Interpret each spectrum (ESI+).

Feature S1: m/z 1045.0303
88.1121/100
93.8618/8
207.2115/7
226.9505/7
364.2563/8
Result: Unassigned.

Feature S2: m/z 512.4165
89.0599/81 (C4H9O2+)
133.0861/100 (C6H13O3+)
177.1126/35 (C8H17O4+)
255.2097/6
256.2632/8 (C16H34NO+)
283.2625/7
327.1419/6
327.2014/89 (C14H31O8+)
403.9585/6
416.1469/6
Result: Ion C26H58NO8+, likely [M+NH4]+ of C26H54O8; structure open. Likely class: Organooxygen compounds. (p = 0.93).
Possible structures for C26H54O8 [M+NH4]+ (probability): Dodecylheptaglycol, CCCCCCCCCCCCOCCOCCOCCOCCOCCOCCOCCO 0.30; CCCCCCCCCCC(C)OCCOCCOCCOCCOCCOCCOCCO (in silico) 0.05; something else 0.65

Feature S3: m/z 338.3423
81.0702/9 (C6H9+)
83.0856/32 (C6H11+)
95.0856/8 (C7H11+)
97.1013/31 (C7H13+)
111.1170/10 (C8H15+)
135.1168/9 (C10H15+)
153.1279/8 (C10H17O+)
303.3052/24 (C22H39+ loss of H2O + NH3)
321.3153/37 (C22H41O+ loss of NH3)
338.3418/100 (C22H44NO+ precursor)
Result: [M+H]+ of FA 22:1 amide, C22H43NO. (p = 0.95).

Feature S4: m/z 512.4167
89.0598/87 (C4H9O2+)
133.0861/100 (C6H13O3+)
134.0718/5
177.1123/38 (C8H17O4+)
221.1391/7 (C10H21O5+)
256.2639/10 (C16H34NO+)
277.7379/5
283.2622/11
327.2014/86 (C14H31O8+)
421.4532/5
Result: Ion C26H58NO8+, likely [M+NH4]+ of C26H54O8; structure open. Likely class: Organooxygen compounds. (p = 0.94).
Possible structures for C26H54O8 [M+NH4]+ (probability): Dodecylheptaglycol, CCCCCCCCCCCCOCCOCCOCCOCCOCCOCCOCCO 0.30; CCCCCCCCCCC(C)OCCOCCOCCOCCOCCOCCOCCO (in silico) 0.05; something else 0.65

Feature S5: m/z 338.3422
57.0702/10 (C4H9+)
81.0702/8 (C6H9+)
83.0857/9 (C6H11+)
95.0856/10 (C7H11+)
97.1012/19 (C7H13+)
111.1169/16 (C8H15+)
125.1322/9 (C9H17+)
303.3040/17 (C22H39+ loss of H2O + NH3)
321.3154/28 (C22H41O+ loss of NH3)
338.3417/100 (C22H44NO+ precursor)
Result: Ion C22H44NO+, likely [M+H]+ of C22H43NO; structure open. (p = 0.95).

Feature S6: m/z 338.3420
81.0701/9 (C6H9+)
83.0855/24 (C6H11+)
97.1014/26 (C7H13+)
109.1013/9 (C8H13+)
111.1167/12 (C8H15+)
135.1165/11 (C10H15+)
163.1476/9 (C12H19+)
303.3041/27 (C22H39+ loss of H2O + NH3)
321.3157/46 (C22H41O+ loss of NH3)
338.3422/100 (C22H44NO+ precursor)
Result: Ion C22H44NO+, likely [M+H]+ of C22H43NO; structure open. Likely class: Fatty Acyls. (p = 0.96).

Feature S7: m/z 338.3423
69.0701/14 (C5H9+)
83.0857/24 (C6H11+)
97.1012/15 (C7H13+)
109.1013/11 (C8H13+)
111.1168/14 (C8H15+)
114.0914/11 (C6H12NO+)
121.1012/15 (C9H13+)
303.3052/36 (C22H39+ loss of H2O + NH3)
321.3150/37 (C22H41O+ loss of NH3)
338.3431/100 (C22H44NO+ precursor)
Result: [M+H]+ of FA 22:1 amide, C22H43NO. (p = 0.98).

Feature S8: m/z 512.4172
89.0598/79 (C4H9O2+)
133.0860/100 (C6H13O3+)
177.1125/27 (C8H17O4+)
239.1492/5 (C10H23O6+)
256.2635/21 (C16H34NO+)
283.1754/7 (C12H27O7+)
283.2630/11
327.2011/79 (C14H31O8+)
479.6690/6
510.2622/6
Result: Ion formula C26H58NO8+; adduct and structure open. (p = 0.99).

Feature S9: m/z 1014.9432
167.9521/13
265.2547/19
463.4274/15
601.5164/17
603.5323/57
689.6456/20 (C45H85O4+)
715.6588/100 (C47H87O4+)
717.6749/24 (C47H89O4+)
743.6907/21 (C49H91O4+)
821.1385/15
Result: triacylglycerol; TG 62:3; C65H120O6; [M+NH4]+.

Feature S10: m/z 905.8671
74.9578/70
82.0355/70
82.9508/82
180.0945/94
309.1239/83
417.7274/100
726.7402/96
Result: No confident match or formula.

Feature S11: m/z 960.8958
88.1121/34
95.0857/9 (C7H11+)
239.2375/7 (C16H31O+)
349.3457/8 (C24H45O+)
549.4913/9
577.5194/92 (C37H69O4+)
605.5477/7
633.5813/7 (C41H77O4+)
661.6134/100 (C43H81O4+)
687.6304/62 (C45H83O4+)
Result: Ion formula C61H118NO6+; adduct and structure open. Likely class: Glycerolipids. (p = 1.00).

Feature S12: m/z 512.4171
89.0598/77 (C4H9O2+)
121.8396/5
129.0702/4 (C10H9+)
133.0860/100 (C6H13O3+)
177.1124/30 (C8H17O4+)
221.1404/5
256.2637/18 (C16H34NO+)
283.1755/5 (C12H27O7+)
283.2639/17
327.2008/77 (C14H31O8+)
Result: Ion C26H58NO8+, likely [M+NH4]+ of C26H54O8; structure open. Likely class: Organooxygen compounds. (p = 0.94).
Possible structures for C26H54O8 [M+NH4]+ (probability): Dodecylheptaglycol, CCCCCCCCCCCCOCCOCCOCCOCCOCCOCCOCCO 0.30; CCCCCCCCCCC(C)OCCOCCOCCOCCOCCOCCOCCO (in silico) 0.05; something else 0.65

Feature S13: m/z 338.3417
69.0702/8 (C5H9+)
81.0699/8 (C6H9+)
83.0855/27 (C6H11+)
95.0859/8 (C7H11+)
97.1013/22 (C7H13+)
111.1171/8 (C8H15+)
121.1013/7 (C9H13+)
303.3042/25 (C22H39+ loss of H2O + NH3)
321.3155/25 (C22H41O+ loss of NH3)
338.3417/100 (C22H44NO+ precursor)
Result: Ion C22H44NO+, likely [M+H]+ of C22H43NO; structure open. Likely class: Fatty Acyls. (p = 0.96).

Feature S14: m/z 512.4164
89.0598/92 (C4H9O2+)
133.0860/100 (C6H13O3+)
177.1125/35 (C8H17O4+)
256.2645/9 (C16H34NO+)
283.2636/7
310.2467/6
327.2014/90 (C14H31O8+)
397.7396/6
Result: Ion C26H58NO8+, likely [M+NH4]+ of C26H54O8; structure open. Likely class: Organooxygen compounds. (p = 0.95).
Possible structures for C26H54O8 [M+NH4]+ (probability): Dodecylheptaglycol, CCCCCCCCCCCCOCCOCCOCCOCCOCCOCCOCCO 0.30; CCCCCCCCCCC(C)OCCOCCOCCOCCOCCOCCOCCO (in silico) 0.05; something else 0.65

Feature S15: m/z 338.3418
69.0702/10 (C5H9+)
83.0857/26 (C6H11+)
95.0855/19 (C7H11+)
97.1012/35 (C7H13+)
109.1013/10 (C8H13+)
111.1169/18 (C8H15+)
135.1171/11 (C10H15+)
303.3047/29 (C22H39+ loss of H2O + NH3)
321.3152/38 (C22H41O+ loss of NH3)
338.3420/100 (C22H44NO+ precursor)
Result: [M+H]+ of FA 22:1 amide, C22H43NO. (p = 0.97).

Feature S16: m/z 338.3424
71.0857/9 (C5H11+)
81.0700/10 (C6H9+)
83.0854/22 (C6H11+)
95.0857/9 (C7H11+)
97.1012/11 (C7H13+)
111.1170/10 (C8H15+)
135.1171/11 (C10H15+)
303.3040/27 (C22H39+ loss of H2O + NH3)
321.3144/33 (C22H41O+ loss of NH3)
338.3417/100 (C22H44NO+ precursor)
Result: Ion formula C22H44NO+; adduct and structure open. Likely class: Fatty Acyls. (p = 1.00).

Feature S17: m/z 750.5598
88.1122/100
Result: Not annotated.

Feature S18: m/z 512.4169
77.0706/4
89.0598/90 (C4H9O2+)
133.0860/100 (C6H13O3+)
177.1129/36 (C8H17O4+)
256.2640/32 (C16H34NO+)
283.2633/10
327.2019/82 (C14H31O8+)
Result: Ion formula C26H58NO8+; adduct and structure open. Likely class: Organooxygen compounds. (p = 0.99).

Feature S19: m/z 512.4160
89.0599/90 (C4H9O2+)
111.1165/6 (C8H15+)
133.0861/100 (C6H13O3+)
177.1123/32 (C8H17O4+)
239.9301/6
256.2635/12 (C16H34NO+)
274.0182/6
283.2625/6
327.2008/81 (C14H31O8+)
434.7977/6
Result: Ion C26H58NO8+, likely [M+NH4]+ of C26H54O8; structure open. (p = 0.95).
Possible structures for C26H54O8 [M+NH4]+ (probability): Dodecylheptaglycol, CCCCCCCCCCCCOCCOCCOCCOCCOCCOCCOCCO 0.30; CCCCCCCCCCC(C)OCCOCCOCCOCCOCCOCCOCCO (in silico) 0.05; something else 0.65

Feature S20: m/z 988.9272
120.8906/14
146.0206/15
158.9061/14
575.5049/16 (C37H67O4+)
603.5349/28 (C39H71O4+)
614.0900/16
636.0120/15
689.6453/100 (C45H85O4+)
691.6687/15
717.6730/50 (C47H89O4+)
Result: Level 3: TG 60:2 | C63H118O6 | [M+NH4]+.

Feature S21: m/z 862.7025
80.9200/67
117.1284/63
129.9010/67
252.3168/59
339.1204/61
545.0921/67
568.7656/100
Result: Not annotated.

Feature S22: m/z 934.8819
83.0856/12 (C6H11+)
453.4432/12
549.4868/57 (C35H65O4+)
577.5172/18 (C37H69O4+)
605.5408/13 (C38H71NO4+•)
615.1886/11
635.5964/19 (C41H79O4+)
661.6111/73 (C43H81O4+)
663.6254/100
841.0509/12
Result: Level 3: TG 56:1 | C59H112O6 | [M+NH4]+.

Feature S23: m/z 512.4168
55.9862/4
89.0597/78 (C4H9O2+)
133.0860/100 (C6H13O3+)
177.1120/28 (C8H17O4+)
256.2637/11 (C16H34NO+)
283.2635/11
327.2018/66 (C14H31O8+)
416.6916/5
437.2877/5
Result: Ion C26H58NO8+, likely [M+NH4]+ of C26H54O8; structure open. (p = 0.95).
Possible structures for C26H54O8 [M+NH4]+ (probability): Dodecylheptaglycol, CCCCCCCCCCCCOCCOCCOCCOCCOCCOCCOCCO 0.30; CCCCCCCCCCC(C)OCCOCCOCCOCCOCCOCCOCCO (in silico) 0.05; something else 0.65

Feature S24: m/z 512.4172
89.0598/77 (C4H9O2+)
110.0488/6
133.0860/100 (C6H13O3+)
177.1127/34 (C8H17O4+)
239.1476/6
249.1669/6
256.2630/23 (C16H34NO+)
283.1760/8 (C12H27O7+)
283.2639/21
327.2019/71 (C14H31O8+)
Result: Ion formula C26H58NO8+; adduct and structure open. Likely class: Organooxygen compounds. (p = 0.99).

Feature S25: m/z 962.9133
71.0858/8 (C5H11+)
97.1012/12 (C7H13+)
137.1324/7 (C10H17+)
549.4869/55 (C35H65O4+)
577.5200/75 (C37H69O4+)
661.6098/14
663.6312/82 (C43H83O4+)
689.6431/100 (C45H85O4+)
691.6613/61 (C45H87O4+)
817.3984/9
Result: Lipid: TG 58:1 (C61H116O6, [M+NH4]+).

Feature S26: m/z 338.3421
69.0701/10 (C5H9+)
81.0702/15 (C6H9+)
83.0856/26 (C6H11+)
95.0856/18 (C7H11+)
97.1012/28 (C7H13+)
128.1066/10 (C7H14NO+)
135.1171/16 (C10H15+)
303.3038/32 (C22H39+ loss of H2O + NH3)
321.3153/43 (C22H41O+ loss of NH3)
338.3422/100 (C22H44NO+ precursor)
Result: C22H43NO, [M+H]+: FA 22:1 amide or an isomer (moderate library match). (fatty acid amide).

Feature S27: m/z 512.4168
89.0599/76 (C4H9O2+)
133.0861/100 (C6H13O3+)
177.1126/33 (C8H17O4+)
256.2642/21 (C16H34NO+)
283.2639/22
327.2015/85 (C14H31O8+)
Result: Ion formula C26H58NO8+; adduct and structure open. Likely class: Organooxygen compounds. (p = 0.99).

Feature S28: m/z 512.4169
59.0608/4
78.8922/5
89.0598/71 (C4H9O2+)
133.0860/100 (C6H13O3+)
177.1122/28 (C8H17O4+)
239.1507/6
256.2646/12 (C16H34NO+)
283.2624/18
327.2014/94 (C14H31O8+)
510.7824/6
Result: Ion C26H58NO8+, likely [M+NH4]+ of C26H54O8; structure open. Likely class: Organooxygen compounds. (p = 0.94).
Possible structures for C26H54O8 [M+NH4]+ (probability): Dodecylheptaglycol, CCCCCCCCCCCCOCCOCCOCCOCCOCCOCCOCCO 0.30; CCCCCCCCCCC(C)OCCOCCOCCOCCOCCOCCOCCO (in silico) 0.05; something else 0.65

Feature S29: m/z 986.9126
561.3338/14
575.5023/59 (C37H67O4+)
603.5291/21
661.6108/16 (C43H81O4+)
687.6264/100 (C45H83O4+)
689.6396/72
713.6420/18 (C47H85O4+)
715.6569/63
777.4427/14
871.1130/13
Result: [M+NH4]+ of TG 60:3, C63H116O6 (rule-based lipid annotation).

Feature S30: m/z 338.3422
57.0702/10 (C4H9+)
69.0701/9 (C5H9+)
83.0856/17 (C6H11+)
95.0856/19 (C7H11+)
97.1012/25 (C7H13+)
111.1170/23 (C8H15+)
121.1012/10 (C9H13+)
303.3040/28 (C22H39+ loss of H2O + NH3)
321.3147/42 (C22H41O+ loss of NH3)
338.3412/100 (C22H44NO+ precursor)
Result: Ion C22H44NO+, likely [M+H]+ of C22H43NO; structure open. Likely class: Fatty Acyls. (p = 0.95).

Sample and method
Organism: Homo sapiens
MS platform: Thermo Q Exactive Orbitrap
Material: prostate cancer cells
Extract: butanol-methanol 1:1
Strain: 22Rv1
Genotype: wild type control
Sample metadata: condition: 22rv1_CTL; chromatography: Reversed phase; Acquity CSH C18 (100 x 2.1mm, 1.7um)
Data set: THEM6-mediated lipid remodelling sustains stress resistance in cancer (Part 2)
Repository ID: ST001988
